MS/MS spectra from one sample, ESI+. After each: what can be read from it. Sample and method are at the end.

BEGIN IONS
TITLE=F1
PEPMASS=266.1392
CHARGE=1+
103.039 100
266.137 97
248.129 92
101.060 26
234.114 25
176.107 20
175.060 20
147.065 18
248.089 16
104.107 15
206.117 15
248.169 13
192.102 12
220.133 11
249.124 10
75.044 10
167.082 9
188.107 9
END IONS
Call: Ion formula C14H20NO4+; adduct and structure open. Confidence 0.99. tR 0.7 min.
Fragment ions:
- m/z 75.044 C3H7O2+
- m/z 101.060 C5H9O2+
- m/z 103.039 C4H7O3+
- m/z 104.107 C5H14NO+
- m/z 147.065 C6H11O4+
- m/z 176.107 C11H14NO+ loss of C3H6O3
- m/z 188.107 C12H14NO+ loss of C2H6O3
- m/z 192.102 C11H14NO2+ loss of C3H6O2
- m/z 206.117 C12H16NO2+ loss of C2H4O2
- m/z 220.133 C13H18NO2+ loss of CH2O2
- m/z 234.114 C13H16NO3+ loss of CH4O
- m/z 248.129 C14H18NO3+ loss of H2O
- m/z 266.137 precursor

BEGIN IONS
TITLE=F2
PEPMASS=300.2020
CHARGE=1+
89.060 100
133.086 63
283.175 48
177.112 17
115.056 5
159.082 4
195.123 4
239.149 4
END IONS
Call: Hexaethylene glycol, OCCOCCOCCOCCOCCOCCO; C12H26O7, [M+NH4]+. No standard was run. Class: Organooxygen compounds. Confidence 0.95. tR 0.7 min.
Possible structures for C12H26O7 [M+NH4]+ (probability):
- Hexaethylene glycol, OCCOCCOCCOCCOCCOCCO: 95%
- none of these: 5%
Fragment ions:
- m/z 89.060 C4H9O2+
- m/z 133.086 C6H13O3+
- m/z 195.123 C8H19O5+
- m/z 283.175 C12H27O7+ loss of NH3

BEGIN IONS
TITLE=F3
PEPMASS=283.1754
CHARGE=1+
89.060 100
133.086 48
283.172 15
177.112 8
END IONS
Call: Neutral formula C12H26O7 ([M+H]+); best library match Hexaethylene glycol, SMILES OCCOCCOCCOCCOCCOCCO. Class: Organooxygen compounds. Co-elutes with F2, which gives this ion as a fragment: possibly formed in the source. tR 0.7 min.
Fragment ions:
- m/z 89.060 C4H9O2+
- m/z 133.086 C6H13O3+
- m/z 177.112 C8H17O4+

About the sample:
Source given for the study: Ocean Environmental Samples
Acquired on: Q Exactive
Method: Q Exactive LC-MS
Dataset: 220420 PlumesBlooms EnvMetabOrbi
Tags: Ocean
